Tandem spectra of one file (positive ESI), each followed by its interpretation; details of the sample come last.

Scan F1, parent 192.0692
strong (>30%): 86.0602 [C4H8NO+] 132.0481 [C5H10NOS+ (C2H4O2 lost)] 133.0321 [C5H9O2S+ (C2H5NO lost)]
medium (5-30%): 55.0184 [C3H3O+] 102.0373 [C4H8NS+ (C3H6O3 lost)] 105.0006 [C3H5O2S+ (C4H9NO lost)] 115.0214 [C5H7OS+ (C2H7NO2 lost)] 133.0516 147.0920 174.0588 [C7H12NO2S+ (H2O lost)]
weak (<5%): 87.0441 [C4H7O2+]
The ion is C7H14NO3S+. Likely class: Carboxylic acids and derivatives. Retention 0.9 min.

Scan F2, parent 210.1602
strong (>30%): 109.0762 [C6H9N2+] 126.1028 [C6H12N3+ (C5H8O lost)] 149.0599 210.1604 [C11H20N3O+ precursor]
medium (5-30%): 70.0654 [C4H8N+] 72.0811 [C4H10N+] 105.0336 [C7H5O+] 135.0806 [C9H11O+ (C2H9N3 lost)] 167.0704 181.0862 183.1131 192.1499 [C11H18N3+ (H2O lost)]
weak (<5%): 84.0445 [C4H6NO+] 87.0441 110.0794 121.0650 [C8H9O+ (C3H11N3 lost)]
Likely formula C11H19N3O ([M+H]+, ion C11H20N3O+). Likely class: Fatty Acyls. Retention 0.9 min.

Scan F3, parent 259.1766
strong (>30%): 158.0925 [C6H12N3O2+] 259.1767 [C11H23N4O3+ precursor]
medium (5-30%): 70.0655 [C4H8N+] 74.0967 [C4H12N+] 84.0810 [C5H10N+] 86.0965 [C5H12N+] 95.0606 [C5H7N2+] 112.0871 [C5H10N3+] 113.0711 [C5H9N2O+] 115.0869 [C5H11N2O+] 116.0708 [C5H10NO2+] 130.0865 [C6H12NO2+] 175.1192 [C6H15N4O2+ (C5H8O lost)] 199.1447 [C10H19N2O2+ (CH4N2O lost)] 199.1808 200.1286 [C10H18NO3+ (CH5N3 lost)] 242.1501 [C11H20N3O3+ (NH3 lost)]
weak (<5%): 60.0561 74.0604 [C3H8NO+] 99.0440 [C5H7O2+] 132.1024 [C6H14NO2+] 156.1384 [C9H18NO+]
Likely formula C11H22N4O3 ([M+H]+, ion C11H23N4O3+). Likely class: Carboxylic acids and derivatives. Retention 0.9 min.

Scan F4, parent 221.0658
strong (>30%): 101.0235 [C4H5O3+] 129.0185 [C5H5O4+ (C3H8O3 lost)] 129.0549 [C6H9O3+ (C2H4O4 lost)] 157.0134 [C6H5O5+ (C2H8O2 lost)]
medium (5-30%): 58.0656 83.0129 [C4H3O2+] 91.0544 [C7H7+] 119.0494 125.0600 [C7H9O2+ (CH4O5 lost)] 135.0445 139.0030 139.0756 141.0549 [C7H9O3+ (CH4O4 lost)] 157.0498 [C7H9O4+ (CH2O2 + H2O lost)] 163.0391 175.0239 [C6H7O6+ (C2H6O lost)] 175.0605 [C7H11O5+ (CH2O2 lost)] 178.1230 185.0814
weak (<5%): 130.0581 148.0620 167.0706
Likely formula C8H12O7 ([M+H]+, ion C8H13O7+). Retention 0.9 min.
Possible structures for C8H12O7 [M+H]+ (probability): 2-(2-ethoxy-1-hydroxy-2-oxoethyl)butanedioic acid, CCOC(=O)C(O)C(CC(=O)O)C(=O)O (0.17) | 2-(2-ethoxy-2-oxoethyl)-3-hydroxybutanedioic acid, CCOC(=O)CC(C(=O)O)C(O)C(=O)O (0.14) | 2-(2-ethoxy-2-oxoethyl)-2-hydroxybutanedioic acid, CCOC(=O)CC(O)(CC(=O)O)C(=O)O (0.04) | 2-ethoxycarbonyl-2-(1-hydroxyethyl)propanedioic acid, CCOC(=O)C(C(=O)O)(C(=O)O)C(C)O (0.04) | none of these (0.61)

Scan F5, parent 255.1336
strong (>30%): 150.0915 [C9H12NO+] 213.1238 [C10H17N2O3+ (C2H2O lost)] 222.1000 [C11H14N2O3+•] 225.1234 [C11H17N2O3+ (CH2O lost)] 237.1233 [C12H17N2O3+ (H2O lost)] 255.1341 [C12H19N2O4+ precursor]
medium (5-30%): 84.0809 [C5H10N+] 87.0442 [C4H7O2+] 89.0598 [C4H9O2+] 130.0867 [C6H12NO2+] 140.0347 [C6H6NO3+] 163.0869 [C9H11N2O+ (C3H8O3 lost)] 166.1103 167.1182 [C9H15N2O+ (C3H4O3 lost)] 175.1234 [C11H15N2+ (CH4O4 lost)] 179.1182 [C10H15N2O+ (C2H4O3 lost)] 191.1181 [C11H15N2O+ (CH2O2 + H2O lost)] 196.1212 [C10H16N2O2+•] 209.1290 [C11H17N2O2+ (CH2O2 lost)] 210.1004 236.1283 238.1269
Ion formula probably C12H19N2O4+. Retention 1.0 min.

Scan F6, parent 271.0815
strong (>30%): 127.0393 [C6H7O3+] 151.0392 [C8H7O3+] 165.0548 [C9H9O3+] 179.0706 [C10H11O3+ (C2H4O4 lost)] 183.0656 [C9H11O4+ (C3H4O3 lost)] 193.0500 [C10H9O4+ (C2H6O3 lost)] 207.0656 [C11H11O4+ (CH2O2 + H2O lost)] 225.0759 [C11H13O5+ (CH2O2 lost)] 235.0602 [C12H11O5+ (2 H2O lost)] 253.0708 [C12H13O6+ (H2O lost)]
medium (5-30%): 87.0442 [C4H7O2+] 95.0492 [C6H7O+] 101.0235 [C4H5O3+] 114.0916 123.0444 [C7H7O2+] 137.0602 [C8H9O2+] 153.0549 [C8H9O3+] 169.0497 [C8H9O4+] 181.0499 [C9H9O4+ (C3H6O3 lost)] 211.0603 [C10H11O5+ (C2H4O2 lost)] 243.0864 [C11H15O6+ (CO lost)] 271.0821 [C12H15O7+ precursor]
Likely formula C12H14O7 ([M+H]+, ion C12H15O7+). Retention 1.0 min.

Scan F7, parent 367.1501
strong (>30%): 146.0604 [C9H8NO+] 156.0811 [C11H10N+] 188.0710 [C11H10NO2+] 229.0974 [C13H13N2O2+] 332.1132 [C17H18NO6+ (H2O + NH3 lost)] 349.1396
medium (5-30%): 85.0287 [C4H5O2+] 130.0656 [C9H8N+] 132.0812 [C9H10N+] 144.0811 [C10H10N+] 168.0809 [C12H10N+] 183.0918 [C12H11N2+] 189.0745 202.0869 [C12H12NO2+] 218.0662 [C8H12NO6+] 230.0812 [C13H12NO3+] 230.1006 254.0811 258.1122 [C15H16NO3+] 276.1233 [C15H18NO4+ (C2H5NO3 lost)] 303.1344 [C16H19N2O4+ (CH2O2 + H2O lost)] 331.1289
[M+H]+ of C17H22N2O7. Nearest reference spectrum 1-beta-D-Glucopyranosyl-L-tryptophan, O1C(CO)C(O)C(O)C(O)C1n1cc(CC(N)C(=O)O)c2ccccc21; the fit is partial, so an isomer is as likely. Class: Nucleosides, nucleotides, and analogues > Nucleoside and nucleotide analogues. Retention 1.0 min.

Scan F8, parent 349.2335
strong (>30%): 84.0809 [C5H10N+] 265.1912 [C15H25N2O2+ (CH8O4 lost)]
medium (5-30%): 86.0966 [C5H12N+] 164.1072 [C10H14NO+] 168.1385 [C10H18NO+] 170.1542 [C10H20NO+] 176.1073 [C11H14NO+] 187.1809 [C10H23N2O+] 194.1179 266.1946 277.1914 [C16H25N2O2+ (H8O4 lost)] 295.2017 [C16H27N2O3+ (3 H2O lost)] 313.2119 [C16H29N2O4+ (2 H2O lost)] 331.2229 [C16H31N2O5+ (H2O lost)] 349.2335 [C16H33N2O6+ precursor]
weak (<5%): 85.0842 110.0602 [C6H8NO+] 296.2046 332.2260
Likely formula C16H32N2O6 ([M+H]+, ion C16H33N2O6+). Likely class: Organooxygen compounds. Retention 1.0 min.

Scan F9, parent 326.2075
strong (>30%): 70.0655 [C4H8N+] 120.0811 [C8H10N+]
medium (5-30%): 139.1236 [C8H15N2+] 170.0815 [C8H12NO3+] 308.1973 [C16H26N3O3+ (H2O lost)]
weak (<5%): 71.0690 94.0654 [C6H8N+] 127.0396 [C6H7O3+]
Likely formula C16H27N3O4 ([M+H]+, ion C16H28N3O4+). Retention 1.1 min.
Possible structures for C16H27N3O4 [M+H]+ (probability): Ile-Pro-Pro, CCC(C)C(N)C(=O)N1CCCC1C(=O)N1CCCC1C(=O)O (0.18) | Leu-Pro-Pro, CC(C)CC(N)C(=O)N1CCCC1C(=O)N1CCCC1C(=O)O (0.11) | Pro-Ile-Pro, CCC(C)C(NC(=O)C1CCCN1)C(=O)N1CCCC1C(=O)O (0.03) | none of these (0.68)

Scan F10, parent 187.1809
strong (>30%): 86.0966 [C5H12N+] 170.1541 [C10H20NO+ (NH3 lost)] 187.1809 [C10H23N2O+ precursor]
medium (5-30%): 57.0704 [C4H9+] 85.0649 [C5H9O+] 87.0999 103.1231 [C5H15N2+ (C5H8O lost)] 171.1575
weak (<5%): 114.0915 [C6H12NO+ (C4H11N lost)]
Likely formula C10H22N2O ([M+H]+, ion C10H23N2O+). Retention 1.1 min.
Possible structures for C10H22N2O [M+H]+ (probability): C5:0 Cadaverine, CCCCC(=O)NCCCCCN (in silico) (0.06) | N-(5-aminopentyl)-3-methylbutanamide, CC(C)CC(=O)NCCCCCN (in silico) (0.05) | none of these (0.89)

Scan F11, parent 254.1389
strong (>30%): 195.0657 [C10H11O4+ (C3H9N lost)]
medium (5-30%): 84.0809 [C5H10N+] 89.0598 [C4H9O2+] 133.0862 [C6H13O3+] 151.0392 [C8H7O3+] 196.0690 239.1490 254.1388 [C13H20NO4+ precursor]
Likely formula C13H20NO4 ([M]+, ion C13H20NO4+). Retention 1.1 min.
Possible structures for C13H20NO4 [M]+ (probability): 2-(4-hydroxy-3-methoxybenzoyl)oxyethyl-trimethylazanium, COc1cc(C(=O)OCC[N+](C)(C)C)ccc1O (in silico) (0.18) | none of these (0.82)

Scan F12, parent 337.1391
strong (>30%): 188.0710 [C11H10NO2+] 229.0973 [C13H13N2O2+] 230.0815 [C13H12NO3+]
medium (5-30%): 130.0656 [C9H8N+] 132.0811 [C9H10N+] 144.0810 [C10H10N+] 146.0606 [C9H8NO+] 156.0810 [C11H10N+] 168.0811 [C12H10N+] 170.0603 [C11H8NO+] 184.0765 [C12H10NO+] 202.0869 [C12H12NO2+] 205.0974 [C11H13N2O2+] 228.1022 [C14H14NO2+] 230.1007 246.1125 [C14H16NO3+ (C2H5NO3 lost)] 247.1075 [C13H15N2O3+ (C3H6O3 lost)] 271.1080 [C15H15N2O3+ (CH6O3 lost)] 302.1021 [C16H16NO5+ (H2O + NH3 lost)] 319.1295 [C16H19N2O5+ (H2O lost)] 320.1132 [C16H18NO6+ (NH3 lost)] 337.1400 [C16H21N2O6+ precursor]
Likely formula C16H20N2O6 ([M+H]+, ion C16H21N2O6+). Retention 1.1 min.
Possible structures for C16H20N2O6 [M+H]+ (probability): NC(Cc1cn(C2OC(CO)C(O)C2O)c2ccccc12)C(=O)O (in silico) (0.05) | NC(Cc1c(C2OCC(O)C(O)C2O)[nH]c2ccccc12)C(=O)O (0.04) | NC(Cc1c(C2OC(CO)C(O)C2O)[nH]c2ccccc12)C(=O)O (in silico) (0.03) | NC(Cc1cn(C2OCC(O)C(O)C2O)c2ccccc12)C(=O)O (0.03) | none of these (0.85)

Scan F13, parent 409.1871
strong (>30%): 188.0710 [C11H10NO2+] 205.0976 [C11H13N2O2+]
medium (5-30%): 146.0603 [C9H8NO+] 189.0745 235.1079 [C12H15N2O3+]
weak (<5%): 206.1010
The ion is C22H25N4O4+. Likely class: Indoles and derivatives. Retention 1.1 min.
Possible structures for C11H12N2O2 [2M+H]+ (probability): Tryptophan, NC(Cc1c[nH]c2ccccc12)C(=O)O (0.30) | none of these (0.70)

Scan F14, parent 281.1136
strong (>30%): 88.0395 [C3H6NO2+] 120.0811 [C8H10N+ phenylalanine immonium] 166.0865 [C9H12NO2+] 222.0764
medium (5-30%): 70.0292 [C3H4NO+] 91.0543 [C7H7+ benzyl/tropylium] 121.0844 130.0656 [C9H8N+] 131.0498 [C9H7O+] 145.1337 164.0933 167.0899 175.0869 [C10H11N2O+] 200.0713 [C12H10NO2+ (CH7NO3 lost)] 221.0925 [C11H13N2O3+ (piece *C(N)C(O)=NC(Cc1ccccc1)C(=O)O)] 223.0795 235.1080 [C12H15N2O3+ (CH2O2 lost)] 246.0763 [C13H12NO4+ (H2O + NH3 lost)] 263.1031 [C13H15N2O4+ (H2O lost)] 281.1135 [C13H17N2O5+ precursor]
weak (<5%): 172.0759 [C11H10NO+] 245.0926 [C13H13N2O3+ (2 H2O lost)]
Level 2: Asp-Phe | C13H16N2O5 | [M+H]+ | NC(CC(=O)O)C(O)=NC(Cc1ccccc1)C(=O)O. Retention 1.2 min.

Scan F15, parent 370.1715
strong (>30%): 85.0286 [C4H5O2+] 103.0391 [C4H7O3+] 127.0392 [C6H7O3+] 145.0499 [C6H9O4+] 163.0602 [C6H11O5+]
medium (5-30%): 70.0655 84.0809 97.0285 [C5H5O2+] 99.0442 [C5H7O2+] 109.0286 [C6H5O2+] 128.0426 251.1736 271.0814 [C12H15O7+ (C2H13NO3 lost)] 307.1024 [C12H19O9+ (C2H9NO lost)]
weak (<5%): 81.0337 [C5H5O+] 91.8912 311.2405
Likely formula C14H24O10 ([M+NH4]+, ion C14H28NO10+). Retention 1.2 min.
Possible structures for C14H24O10 [M+NH4]+ (probability): CCOC1OC(COC(=O)CC(C)(O)CC(=O)O)C(O)C(O)C1O (0.23) | CCOC1OC(CO)C(OC(=O)CC(C)(O)CC(=O)O)C(O)C1O (0.07) | none of these (0.70)

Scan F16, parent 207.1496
strong (>30%): 72.0811 [C4H10N+] 190.1231 [C12H16NO+ (NH3 lost)] 207.1495 [C12H19N2O+ precursor]
medium (5-30%): 84.9599 91.0544 [C7H7+] 120.0811 [C8H10N+ (C4H9NO lost)] 129.0549 136.0760 [C8H10NO+ (C4H9N lost)] 147.0639 149.0964 [C10H13O+ (C2H6N2 lost)] 149.1075 [C9H13N2+ (C3H6O lost)] 155.1069 162.0554 189.0744 190.0773 191.1265
weak (<5%): 147.1173 [C11H15+ (CH4N2O lost)] 171.0651 189.1279 191.1184 [C11H15N2O+ (CH4 lost)] 192.1024
Likely formula C12H18N2O ([M+H]+, ion C12H19N2O+). Likely class: Benzene and substituted derivatives. Retention 1.2 min.
Possible structures for C12H18N2O [M+H]+ (probability): N-(4-aminobutyl)-2-phenylacetamide, NCCCCNC(=O)Cc1ccccc1 (in silico) (0.22) | none of these (0.78)

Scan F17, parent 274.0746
strong (>30%): 121.0651 [C8H9O+] 126.0223 [C2H8NO3S+] 149.0600 [C9H9O2+]
medium (5-30%): 84.0811 [C5H10N+] 86.0966 [C5H12N+] 107.0494 [C7H7O+] 108.0116 [C2H6NO2S+] 111.0443 [C6H7O2+] 142.0868 [C7H12NO2+] 145.1339 150.0634 170.1181 [C9H16NO2+] 193.0867 [C11H13O3+ (H3NO2S lost)] 216.1231 221.0817 239.0917 255.2072
weak (<5%): 70.0656 [C4H8N+] 109.0651 [C7H9O+] 147.0808 [C10H11O+] 170.0819 [C8H12NO3+]
Likely formula C11H15NO5S ([M+H]+, ion C11H16NO5S+). Retention 1.3 min.
Possible structures for C11H15NO5S [M+H]+ (probability): O=C(CCc1cccc(O)c1)NCCS(=O)(=O)O (in silico) (0.19) | none of these (0.81)

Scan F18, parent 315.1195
strong (>30%): 87.0442 [C4H7O2+] 265.0822 [C12H13N2O5+ (CH6O2 lost)]
medium (5-30%): 70.0655 [C4H8N+] 84.0809 [C5H10N+] 149.0600 [C9H9O2+] 162.0789 170.1178 [C9H16NO2+] 175.0969 [C8H15O4+] 191.0820 [C10H11N2O2+] 219.0768 [C11H11N2O3+ (C2H8O4 lost)] 239.1031 [C11H15N2O4+ (C2H4O3 lost)] 240.1030 266.0856 285.1083 [C12H17N2O6+ (CH2O lost)] 315.1190 [C13H19N2O7+ precursor]
weak (<5%): 175.0870 [C10H11N2O+] 193.0975 [C10H13N2O2+] 211.0719 [C9H11N2O4+] 237.0874 [C11H13N2O4+ (C2H6O3 lost)]
Likely formula C13H18N2O7 ([M+H]+, ion C13H19N2O7+). Retention 1.3 min.
Possible structures for C13H18N2O7 [M+H]+ (probability): COC1=C(NC(CO)C(=O)O)C=C(CO)CC1=NCC(=O)O (in silico) (0.11) | none of these (0.89)

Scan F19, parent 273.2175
strong (>30%): 84.0809 [C5H10N+] 86.0966 [C5H12N+] 142.0866 [C7H12NO2+]
medium (5-30%): 72.0811 [C4H10N+] 98.0966 [C6H12N+] 100.0758 [C5H10NO+] 103.1232 [C5H15N2+] 126.0224 149.0599 [C9H9O2+] 159.1129 [C7H15N2O2+] 216.1233 255.2072 [C14H27N2O2+ (H2O lost)] 256.1908 [C14H26NO3+ (NH3 lost)] 273.2174 [C14H29N2O3+ precursor]
weak (<5%): 87.0999
Likely formula C14H28N2O3 ([M+H]+, ion C14H29N2O3+). Retention 1.3 min.

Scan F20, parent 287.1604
strong (>30%): 84.0810 [C5H10N+] 241.1549 [C12H21N2O3+ (CH2O2 lost)]
medium (5-30%): 85.0843 223.1444 [C12H19N2O2+ (CH2O2 + H2O lost)] 241.0822 287.1603 [C13H23N2O5+ precursor]
weak (<5%): 242.1585
Ion formula probably C13H23N2O5+. Likely class: Carboxylic acids and derivatives. Retention 1.3 min.

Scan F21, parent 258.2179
strong (>30%): 86.0966 [C5H12N+] 103.1231 [C5H15N2+] 128.1073 [C7H14NO+] 258.2178 [C13H28N3O2+ precursor]
medium (5-30%): 87.0998 95.0492 [C6H7O+] 99.0442 [C5H7O2+] 107.0495 [C7H7O+] 152.0568 153.0912 156.1021 [C8H14NO2+] 165.0916 167.0704 200.1288 214.0535 214.1078
weak (<5%): 121.0652 [C8H9O+] 164.0569 224.1653
Likely formula C13H27N3O2 ([M+H]+, ion C13H28N3O2+). Retention 1.3 min.
Possible structures for C13H27N3O2 [M+H]+ (probability): CC(=O)NC(CC(C)C)C(=O)NCCCCCN (in silico) (0.10) | CCC(C)C(NC(C)=O)C(=O)NCCCCCN (in silico) (0.08) | none of these (0.82)

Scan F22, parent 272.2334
strong (>30%): 86.0966 [C5H12N+] 100.0758 [C5H10NO+] 272.2334 [C14H30N3O2+ precursor]
medium (5-30%): 84.0809 [C5H10N+] 87.0443 [C4H7O2+] 98.0965 [C6H12N+] 101.0792 142.0864 [C7H12NO2+] 156.1386 [C9H18NO+] 172.0609 255.2066 [C14H27N2O2+ (NH3 lost)]
weak (<5%): 72.0811 [C4H10N+] 103.1231 [C5H15N2+] 159.1126 [C7H15N2O2+]
Likely formula C14H29N3O2 ([M+H]+, ion C14H30N3O2+). Retention 1.4 min.

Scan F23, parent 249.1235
strong (>30%): 86.0967 [C5H12N+] 158.0966 [C11H12N+ (C2H5NO3 lost)] 172.0759 [C11H10NO+ (C2H7NO2 lost)] 214.0869 [C13H12NO2+ (H2O + NH3 lost)] 231.1134 [C13H15N2O2+ (H2O lost)] 232.0970 [C13H14NO3+ (NH3 lost)] 249.1239 [C13H17N2O3+ precursor]
medium (5-30%): 85.0649 [C5H9O+] 121.1015 [C9H13+] 125.0964 [C8H13O+] 130.0656 [C9H8N+] 135.0809 [C9H11O+] 141.0548 [C7H9O3+] 144.0811 [C10H10N+] 167.1069 [C10H15O2+ (C3H2N2O lost)] 168.0811 [C12H10N+ (CH7NO3 lost)] 186.1133 188.0705 [C11H10NO2+ (C2H7NO lost)] 195.1022 [C11H15O3+ (C2H2N2 lost)] 196.0764 [C13H10NO+ (2 H2O + NH3 lost)] 233.1005 234.1494
The ion is C13H17N2O3+. Retention 1.4 min.

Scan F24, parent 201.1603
strong (>30%): 86.0966 [C5H12N+] 128.1072 [C7H14NO+ (C3H7NO lost)] 145.1338 [C7H17N2O+ (piece *NCCCCCNC(C)=O)] 201.1602 [C10H21N2O2+ precursor]
medium (5-30%): 142.1230 [C8H16NO+ (piece *CCCCCNC(=O)CC)] 146.1370 159.1493 [C8H19N2O+ (C2H2O lost)]
weak (<5%): 129.1105
[M+H]+ of C10H20N2O2; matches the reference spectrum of C(CCNC(C)=O)CCNC(=O)CC. Retention 1.4 min.

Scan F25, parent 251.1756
strong (>30%): 86.0966 [C5H12N+] 234.1492 [C14H20NO2+ (NH3 lost)] 251.1755 [C14H23N2O2+ precursor]
medium (5-30%): 103.1231 [C5H15N2+] 121.0652 [C8H9O+] 138.0530 149.0599 [C9H9O2+] 193.0502
weak (<5%): 69.0702 [C5H9+] 72.0811 [C4H10N+] 81.0336 [C5H5O+] 84.0809 [C5H10N+] 87.0441 [C4H7O2+] 87.0999 99.0441 [C5H7O2+] 108.9368 124.0761 [C7H10NO+] 149.0714 [C8H9N2O+] 151.1945 160.1120 [C11H14N+ (C3H9NO2 lost)] 208.1333 [C12H18NO2+ (C2H5N lost)] 235.1528
Likely formula C14H22N2O2 ([M+H]+, ion C14H23N2O2+). Retention 1.5 min.
Possible structures for C14H22N2O2 [M+H]+ (probability): NCCCCCNC(=O)CCc1ccccc1O (in silico) (0.14) | NCCCCCNC(=O)CCc1ccc(O)cc1 (in silico) (0.07) | none of these (0.79)

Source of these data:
Organism: Homo sapiens
Mass spectrometer: Q Exactive
Study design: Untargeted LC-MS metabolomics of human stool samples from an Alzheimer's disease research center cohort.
Run details: material: stool
Study: U19 Stanford ADRC Samples
Accession: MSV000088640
